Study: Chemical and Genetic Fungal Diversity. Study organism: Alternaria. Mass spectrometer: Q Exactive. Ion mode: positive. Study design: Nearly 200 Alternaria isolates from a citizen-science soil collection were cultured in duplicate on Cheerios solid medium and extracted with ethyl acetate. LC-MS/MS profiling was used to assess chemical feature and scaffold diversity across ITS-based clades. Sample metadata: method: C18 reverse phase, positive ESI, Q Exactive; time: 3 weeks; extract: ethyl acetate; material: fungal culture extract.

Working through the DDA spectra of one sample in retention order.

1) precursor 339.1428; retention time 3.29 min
289.1062 100% <C16H17O5+>, 247.0593 99%, 221.0438 93% <C11H9O5+>, 167.0334 53% <C8H7O4+>, 111.0801 51% <C7H11O+>, 139.0750 45% <C8H11O2+>, 205.0490 41% <C11H9O4+>, 193.0491 41% <C10H9O4+>, 271.0958 33% <C16H15O4+>, 243.1010 30% <C15H15O3+>, 233.0437 24%, 195.0283 23% <C9H7O5+>, 93.0697 22% <C7H9+>, 129.0906 20% <C7H13O2+>
Annotation: Likely formula C17H22O7 ([M+H]+, ion C17H23O7+).

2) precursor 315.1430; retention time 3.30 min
297.1324 100% <C15H21O6+>, 233.1166 35% <C14H17O3+>, 175.0749 22%, 215.1061 20% <C14H15O2+>, 205.1218 20% <C13H17O2+>, 187.1113 18% <C13H15O+>, 159.1164 11% <C12H15+>, 279.1217 11% <C15H19O5+>, 163.0747 10% <C10H11O2+>, 121.0645 9% <C8H9O+>, 298.1352 8%, 251.1272 8% <C14H19O4+>, 135.1165 8% <C10H15+>, 181.1217 7% <C11H17O2+>
Annotation: Likely formula C15H22O7 ([M+H]+, ion C15H23O7+).

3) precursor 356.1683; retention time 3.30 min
289.1062 100% <C16H17O5+>, 247.0594 53%, 293.1326 36%, 307.1166 33% <C16H19O6+>, 139.0750 33% <C8H11O2+>, 221.0438 33%, 111.0802 26% <C7H11O+>, 271.0958 22% <C16H15O4+>, 205.0490 17%, 167.0335 17% <C8H7O4+>, 243.1008 16% <C15H15O3+>, 233.0438 13%, 321.1319 13% <C17H21O6+>, 195.0284 13% <C9H7O5+>
Annotation: Likely formula C17H22O7 ([M+NH4]+, ion C17H26NO7+).

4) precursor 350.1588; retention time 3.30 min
108.0805 100%, 181.0853 94% <C10H13O3+>, 305.1015 61% <C16H17O6+>, 151.0724 59%, 259.0959 47% <C15H15O4+>, 287.0913 43% <C16H15O5+>, 95.0488 42% <C6H7O+>, 180.1380 42% <C11H18NO+>, 350.1624 38% <C18H24NO6+ precursor>, 331.1995 36%, 273.1110 28% <C16H17O4+>, 152.0698 27% <C8H10NO2+>, 227.1058 23% <C15H15O2+>, 153.0878 19%
Annotation: Composition C18H24NO6+; not identified further.

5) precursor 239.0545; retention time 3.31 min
221.0438 100% <C11H9O5+>, 193.0491 73% <C10H9O4+>, 123.0437 70% <C7H7O2+>, 198.1119 64%, 165.0541 21% <C9H9O3+>, 169.0490 14% <C8H9O4+>, 163.0723 13%, 203.0333 12% <C11H7O4+>, 222.0470 7%, 153.0905 7%, 221.0797 7%, 95.0489 6% <C6H7O+>, 71.0490 5% <C4H7O+>, 124.0470 5%
Annotation: Likely formula C11H10O6 ([M+H]+, ion C11H11O6+).

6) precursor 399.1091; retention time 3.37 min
123.0801 100% <C8H11O+>, 291.1219 97% <C16H19O5+>, 95.0853 83% <C7H11+>, 193.0491 53% <C10H9O4+>, 195.0284 37% <C9H7O5+>, 81.0697 37% <C6H9+>, 167.0335 36% <C8H7O4+>, 169.0491 34% <C8H9O4+>, 273.1115 29% <C16H17O4+>, 123.0438 28% <C7H7O2+>, 81.0333 21% <C5H5O+>, 205.0490 19% <C11H9O4+>, 141.0907 17% <C8H13O2+>, 151.0385 16% <C8H7O3+>
Annotation: Likely formula C18H22O8S ([M+H]+, ion C18H23O8S+). Class: Macrolides and analogues.
Ranked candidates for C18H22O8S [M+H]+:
  CC1CCCC(S(=O)CC(=O)O)CC(=O)c2c(O)cc(O)cc2CC(=O)O1 (in silico) 0.11
  CC1CCCC(SC(O)C(=O)O)CC(=O)c2c(O)cc(O)cc2CC(=O)O1 (in silico) 0.04
  other 0.85

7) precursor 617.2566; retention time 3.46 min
99.0802 100% <C6H11O+>, 81.0697 35% <C6H9+>, 169.0490 31% <C8H9O4+>, 195.0283 27% <C9H7O5+>, 123.0437 21% <C7H7O2+>, 167.0334 20% <C8H7O4+>, 193.0492 15% <C10H9O4+>, 309.1322 13% <C16H21O6+>, 141.0907 12% <C8H13O2+>, 159.1011 12% <C8H15O3+>, 291.1218 11% <C16H19O5+>, 123.0801 11% <C8H11O+>, 95.0853 10% <C7H11+>, 151.0386 6% <C8H7O3+>
Annotation: Composition C32H41O12+; not identified further.
Ranked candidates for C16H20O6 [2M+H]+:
  11-Hydroxycurvularin, CC1CCCC(O)CC(=O)c2c(O)cc(O)cc2CC(=O)O1 0.30
  CC1CCCC(O)CC(=O)Cc2cc(O)cc(O)c2C(=O)O1 0.05
  other 0.65

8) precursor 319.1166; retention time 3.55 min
95.0489 100% <C6H7O+>, 67.0542 23% <C5H7+>, 191.0698 20% <C11H11O3+>, 269.0649 12%, 207.0647 11% <C11H11O4+>, 163.0749 9% <C10H11O2+>, 145.0644 8% <C10H9O+>, 179.0698 7% <C10H11O3+>, 319.1165 7% <C17H19O6+ precursor>, 229.1218 6% <C15H17O2+>, 251.0545 5% <C12H11O6+>, 151.0386 5% <C8H7O3+>, 151.0749 4% <C9H11O2+>, 205.0490 3%
Annotation: Composition C17H19O6+; not identified further.

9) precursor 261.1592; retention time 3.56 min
69.0698 100% <C5H9+>, 244.1326 38% <C15H18NO2+>, 232.1326 16% <C14H18NO2+>, 148.0753 15% <C9H10NO+>, 136.0755 6% <C8H10NO+>, 174.0545 5% <C10H8NO2+>, 261.1591 5% <C15H21N2O2+ precursor>, 214.1220 3%, 245.1358 3%, 162.0545 3%, 70.0731 3%, 168.1016 3%, 144.0806 2%
Annotation: Likely formula C15H20N2O2 ([M+H]+, ion C15H21N2O2+).

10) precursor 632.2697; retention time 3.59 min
400.1853 100% <C21H26N3O5+>, 632.2689 50% <C33H38N5O8+ precursor>, 110.0710 47% <C5H8N3+>, 195.0284 26% <C9H7O5+>, 327.0829 18% <C16H13N3O5+•>, 167.0334 18% <C8H7O4+>, 446.1907 13% <C22H28N3O7+>, 212.1428 11% <C15H18N+>, 401.1887 11%, 328.0862 9%, 614.2587 7% <C33H36N5O7+>, 293.1252 5%, 329.0978 5% <C13H17N2O8+>, 81.0697 4% <C6H9+>
Annotation: Likely formula C33H37N5O8 ([M+H]+, ion C33H38N5O8+).

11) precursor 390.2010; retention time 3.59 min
216.1377 100% <C14H18NO+>, 158.0596 27% <C10H8NO+>, 228.1376 26% <C15H18NO+>, 120.0440 26% <C7H6NO+>, 142.0496 21% <C6H8NO3+>, 146.0597 19% <C9H8NO+>, 95.0489 15% <C6H7O+>, 245.1642 13% <C15H21N2O+>, 217.1411 9%, 146.0445 7% <C5H8NO4+>, 198.1272 7% <C14H16N+>, 159.0912 5% <C10H11N2+>, 163.0709 5% <C5H11N2O4+>, 390.2012 5% <C20H28N3O5+ precursor>
Annotation: Likely formula C20H27N3O5 ([M+H]+, ion C20H28N3O5+).

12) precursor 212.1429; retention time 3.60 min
212.1428 100% <C15H18N+ precursor>, 197.1194 18% <C14H15N+•>, 182.0960 14% <C13H12N+>, 170.0959 8% <C12H12N+>, 210.1273 7%, 183.1037 6% <C13H13N+•>, 156.0804 5% <C11H10N+>, 169.0882 5% <C12H11N+•>, 130.0648 3% <C9H8N+>, 95.0853 3% <C7H11+>, 168.0802 2% <C12H10N+>, 144.0805 2% <C10H10N+>, 196.1115 2% <C14H14N+>, 184.1115 2% <C13H14N+>
Annotation: Composition C15H18N+; not identified further.

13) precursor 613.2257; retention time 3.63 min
115.0751 100% <C6H11O2+>, 97.0646 90% <C6H9O+>, 307.1166 85% <C16H19O6+>, 195.0283 83% <C9H7O5+>, 265.1063 55% <C14H17O5+>, 167.0334 53% <C8H7O4+>, 289.1062 40% <C16H17O5+>, 151.0385 36% <C8H7O3+>, 69.0698 32% <C5H9+>, 93.0696 30% <C7H9+>, 139.0750 25% <C8H11O2+>, 123.0436 25% <C7H7O2+>, 193.0491 22% <C10H9O4+>, 157.0855 20% <C8H13O3+>
Annotation: Composition C32H37O12+; not identified further.

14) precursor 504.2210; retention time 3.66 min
198.1120 100% <C10H16NO3+>, 115.0751 39% <C6H11O2+>, 251.1271 33% <C14H19O4+>, 195.0284 30% <C9H7O5+>, 307.1166 30% <C16H19O6+>, 97.0646 28% <C6H9O+>, 95.0489 27% <C6H7O+>, 233.1166 26% <C14H17O3+>, 265.1064 19% <C14H17O5+>, 167.0334 16% <C8H7O4+>, 289.1062 16% <C16H17O5+>, 151.0386 12% <C8H7O3+>, 295.1643 10%, 139.0749 10% <C8H11O2+>
Annotation: Composition C26H34NO9+; not identified further.

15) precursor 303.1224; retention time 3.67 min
95.0489 100% <C6H7O+>, 177.0905 73% <C11H13O2+>, 67.0542 16% <C5H7+>, 127.0387 8% <C6H7O3+>, 113.0594 7% <C6H9O2+>, 303.1214 6% <C17H19O5+ precursor>, 159.0672 6%, 149.0957 5% <C10H13O+>, 191.0697 5% <C11H11O3+>, 241.1216 5% <C16H17O2+>, 218.1044 5%, 178.0939 5%, 163.0748 4% <C10H11O2+>, 131.0852 4% <C10H11+>
Annotation: Composition C17H19O5+; not identified further.

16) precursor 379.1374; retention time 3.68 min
95.0489 100% <C6H7O+>, 361.1271 53% <C19H21O7+>, 67.0542 22% <C5H7+>, 74.0963 18%, 243.0868 11%, 362.1303 7%, 203.1062 7% <C13H15O2+>, 207.0648 6% <C11H11O4+>, 244.0936 6%, 96.0522 5%, 315.1221 4%, 249.1115 4%, 203.0700 3%, 81.0698 3%
Annotation: Likely formula C19H22O8 ([M+H]+, ion C19H23O8+).

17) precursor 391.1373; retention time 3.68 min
95.0489 100% <C6H7O+>, 149.0230 75% <C8H5O3+>, 341.0856 46%, 391.1375 30% <C20H23O8+ precursor>, 67.0542 25% <C5H7+>, 125.0231 20% <C6H5O3+>, 275.0546 20% <C14H11O6+>, 293.0648 16% <C14H13O7+>, 97.0282 15% <C5H5O2+>, 216.1378 14%, 167.0334 12% <C8H7O4+>, 71.0854 12% <C5H11+>, 323.0750 12% <C15H15O8+>, 243.0645 9% <C14H11O4+>
Annotation: Composition C20H23O8+; not identified further.

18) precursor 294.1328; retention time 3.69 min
177.0541 100% <C10H9O3+>, 257.0801 98%, 294.1288 44%, 275.0909 35%, 123.0437 30% <C7H7O2+>, 258.0836 28%, 236.0549 26% <C11H10NO5+>, 234.1119 25% <C13H16NO3+>, 229.0857 24% <C14H13O3+>, 81.0697 19% <C6H9+>, 95.0489 19% <C6H7O+>, 127.0750 19% <C7H11O2+>, 259.0961 16% <C15H15O4+>, 145.0280 16% <C9H5O2+>
Annotation: Composition C15H20NO5+; not identified further.

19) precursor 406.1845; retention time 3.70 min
95.0489 100% <C6H7O+>, 406.1851 44% <C21H28NO7+ precursor>, 67.0542 25% <C5H7+>, 304.1171 11% <C16H18NO5+>, 306.1327 5% <C16H20NO5+>, 96.0522 4%, 234.1116 4%, 192.0651 4%, 355.1010 3%, 294.1328 3%, 210.0755 3%, 110.0599 2%
Annotation: Composition C21H28NO7+; not identified further.

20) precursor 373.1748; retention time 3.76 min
356.1482 100% <C20H22NO5+>, 95.0489 41% <C6H7O+>, 228.1013 24% <C14H14NO2+>, 373.1749 21% <C20H25N2O5+ precursor>, 134.0597 18% <C8H8NO+>, 338.1375 14% <C20H20NO4+>, 160.0389 13% <C9H6NO2+>, 212.1062 13% <C14H14NO+>, 357.1508 12%, 67.0542 9% <C5H7+>, 211.0980 9%, 331.1073 9%, 170.0596 9% <C11H8NO+>, 305.1359 8%
Annotation: Composition C20H25N2O5+; not identified further.

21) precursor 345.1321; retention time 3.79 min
283.1319 100% <C18H19O3+>, 301.1424 82% <C18H21O4+>, 345.1322 78% <C19H21O6+ precursor>, 265.1216 73% <C18H17O2+>, 257.1164 56% <C16H17O3+>, 268.1086 41% <C17H16O3+•>, 193.0854 37% <C11H13O3+>, 95.0489 35% <C6H7O+>, 98.0710 32%, 151.0748 31% <C9H11O2+>, 239.1058 30% <C16H15O2+>, 241.1215 29% <C16H17O2+>, 175.0749 26% <C11H11O2+>, 97.0758 25%
Annotation: Composition C19H21O6+; not identified further.

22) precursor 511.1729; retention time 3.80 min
146.0267 100% <C5H8NO2S+>, 291.1219 100% <C16H19O5+>, 123.0801 67% <C8H11O+>, 118.0318 48% <C4H8NOS+>, 95.0853 41% <C7H11+>, 193.0491 36% <C10H9O4+>, 76.0391 29% <C2H6NO2+>, 195.0284 28% <C9H7O5+>, 323.0937 27% <C16H19O5S+>, 273.1114 23%, 167.0335 22% <C8H7O4+>, 221.0595 21% <C15H9O2+>, 169.0488 20% <C8H9O4+>, 76.0214 20% <C2H6NS+>
Annotation: Likely formula C23H30N2O9S ([M+H]+, ion C23H31N2O9S+).
Ranked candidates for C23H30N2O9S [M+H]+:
  CC(=O)NC(CSC1CCCC(C)OC(=O)Cc2cc(O)cc(O)c2C(=O)C1)C(=O)NCC(=O)O (in silico) 0.22
  other 0.78

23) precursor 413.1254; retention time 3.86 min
245.0836 100% <C11H17O4S+>, 123.0801 100% <C8H11O+>, 123.0437 59% <C7H7O2+>, 95.0853 48% <C7H11+>, 169.0491 44% <C8H9O4+>, 81.0697 42% <C6H9+>, 167.0334 26% <C8H7O4+>, 99.0802 19% <C6H11O+>, 203.0730 18% <C9H15O3S+>, 95.0489 16% <C6H7O+>, 195.0284 16% <C9H7O5+>, 105.0002 11% <C3H5O2S+>, 79.0540 11% <C6H7+>, 193.0491 9% <C10H9O4+>
Annotation: Likely formula C19H24O8S ([M+H]+, ion C19H25O8S+).
Ranked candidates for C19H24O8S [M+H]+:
  Sumalarin C, CC1CCCC(SCC(O)C(=O)O)CC(=O)c2c(O)cc(O)cc2CC(=O)O1 0.24
  other 0.76

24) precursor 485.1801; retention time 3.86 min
95.0489 100% <C6H7O+>, 249.1115 31% <C14H17O4+>, 67.0542 20% <C5H7+>, 181.0491 14% <C9H9O4+>, 485.1770 14% <C26H29O9+ precursor>, 247.0958 9% <C14H15O4+>, 207.0648 6% <C11H11O4+>, 231.1013 6% <C14H15O3+>, 181.0851 6% <C10H13O3+>, 439.1739 4%, 96.0522 3%, 219.1005 3%, 194.0667 3%, 467.1688 3%
Annotation: Composition C26H29O9+; not identified further.

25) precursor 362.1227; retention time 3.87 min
95.0489 100% <C6H7O+>, 362.1217 68% <C18H20NO7+ precursor>, 67.0542 26% <C5H7+>, 114.0659 21%, 217.0852 13% <C13H13O3+>, 344.1491 13%, 163.0724 10%, 255.1009 9% <C16H15O3+>, 207.0983 9%, 294.0964 8% <C14H16NO6+>, 175.0750 8% <C11H11O2+>, 316.1174 8% <C17H18NO5+>, 177.0882 7%, 283.0957 6% <C17H15O4+>
Annotation: Composition C18H20NO7+; not identified further.

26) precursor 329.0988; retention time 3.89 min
329.0989 100% <C16H18NaO6+ precursor>, 230.0781 81% <C10H14O6+•>, 287.0883 20% <C14H16NaO5+>, 140.0679 7%, 182.0783 7%, 95.0489 7% <C6H7O+>, 188.0678 7%, 288.0919 5%, 231.0817 4%, 212.0676 3%, 229.0945 2%, 121.0646 2%, 67.0542 2%, 285.1095 2%
Annotation: Likely formula C16H18O6 ([M+Na]+, ion C16H18NaO6+).

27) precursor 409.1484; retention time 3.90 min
95.0489 100% <C6H7O+>, 207.0647 30% <C11H11O4+>, 67.0542 21% <C5H7+>, 391.1364 20% <C20H23O8+>, 125.0594 16% <C7H9O2+>, 179.0698 14% <C10H11O3+>, 155.0699 12% <C8H11O3+>, 193.0854 10% <C11H13O3+>, 109.0645 9% <C7H9O+>, 283.1322 9% <C18H19O3+>, 137.0595 8% <C8H9O2+>, 409.1432 8%, 285.1129 7%, 233.0801 7% <C13H13O4+>
Annotation: Tentative composition C20H25O9+.

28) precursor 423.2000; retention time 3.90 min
153.0541 100% <C8H9O3+>, 423.1984 79% <C22H31O8+ precursor>, 95.0488 7% <C6H7O+>, 261.1111 6% <C15H17O4+>, 217.1216 6% <C14H17O2+>, 154.0575 5%, 271.1320 5% <C17H19O3+>, 141.0542 5% <C7H9O3+>, 235.1316 5% <C14H19O3+>, 147.0799 5% <C10H11O+>, 99.0438 5% <C5H7O2+>, 289.1424 5% <C17H21O4+>, 243.1373 5% <C16H19O2+>, 189.1267 5% <C13H17O+>
Annotation: Likely formula C22H30O8 ([M+H]+, ion C22H31O8+).

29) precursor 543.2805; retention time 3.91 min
120.0804 100% <C8H10N+>, 265.1539 63% <C14H21N2O3+>, 152.0701 61% <C8H10NO2+>, 72.0806 60% <C4H10N+>, 251.1382 39% <C13H19N2O3+>, 279.1331 30% <C14H19N2O4+>, 219.1485 28% <C13H19N2O+>, 247.1434 23% <C14H19N2O2+>, 294.1354 17% <C18H18N2O2+•>, 299.1379 15% <C17H19N2O3+>, 297.1436 14% <C14H21N2O5+>, 198.0756 8% <C9H12NO4+>, 327.1327 6% <C18H19N2O4+>, 426.2013 5% <C23H28N3O5+>
Annotation: Likely formula C28H38N4O7 ([M+H]+, ion C28H39N4O7+). Class: Polypeptides.

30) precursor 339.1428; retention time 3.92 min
183.0284 100% <C8H7O5+>, 81.0697 82% <C6H9+>, 123.0801 52% <C8H11O+>, 95.0853 51% <C7H11+>, 177.0542 36% <C10H9O3+>, 139.0386 35% <C7H7O3+>, 99.0802 30% <C6H11O+>, 211.0232 26% <C9H7O6+>, 155.1062 25% <C9H15O2+>, 113.0957 23% <C7H13O+>, 165.0178 18% <C8H5O4+>, 71.0490 18% <C4H7O+>, 209.0440 17% <C10H9O5+>, 307.1168 13% <C16H19O6+>
Annotation: Likely formula C17H22O7 ([M+H]+, ion C17H23O7+). Class: Macrolides and analogues.

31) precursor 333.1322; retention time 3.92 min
315.1217 100% <C18H19O5+>, 287.1270 54% <C17H19O4+>, 333.1320 15% <C18H21O6+ precursor>, 316.1249 10%, 95.0489 8% <C6H7O+>, 95.0853 6% <C7H11+>, 288.1302 5%, 245.1165 5% <C15H17O3+>, 81.0697 4%, 193.0493 3%, 255.0643 3%, 109.0646 3%, 203.0336 2%, 318.1566 2%
Annotation: Likely formula C18H20O6 ([M+H]+, ion C18H21O6+).

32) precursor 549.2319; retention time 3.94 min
95.0489 100% <C6H7O+>, 251.1270 46% <C14H19O4+>, 233.1166 42% <C14H17O3+>, 549.2321 29% <C28H37O11+ precursor>, 67.0542 19% <C5H7+>, 205.1218 16% <C13H17O2+>, 207.0646 14% <C11H11O4+>, 283.1169 13% <C14H19O6+>, 531.2218 12% <C28H35O10+>, 191.0698 10% <C11H11O3+>, 165.0541 9% <C9H9O3+>, 179.0698 9% <C10H11O3+>, 249.1114 6% <C14H17O4+>, 437.1797 6% <C22H29O9+>
Annotation: Composition C28H37O11+; not identified further.

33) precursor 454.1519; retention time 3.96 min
291.1219 100% <C16H19O5+>, 123.0801 92% <C8H11O+>, 95.0853 72% <C7H11+>, 193.0491 51% <C10H9O4+>, 164.0926 41%, 81.0697 34% <C6H9+>, 195.0283 32% <C9H7O5+>, 273.1114 31% <C16H17O4+>, 167.0334 31% <C8H7O4+>, 169.0490 29% <C8H9O4+>, 123.0438 20% <C7H7O2+>, 205.0490 18% <C11H9O4+>, 122.0267 16% <C3H8NO2S+>, 151.0387 14% <C8H7O3+>
Annotation: Likely formula C21H27NO8S ([M+H]+, ion C21H28NO8S+).
Ranked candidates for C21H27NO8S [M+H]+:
  CC(=O)NC(CSC1CCCC(C)OC(=O)Cc2cc(O)cc(O)c2C(=O)C1)C(=O)O (in silico) 0.20
  other 0.80
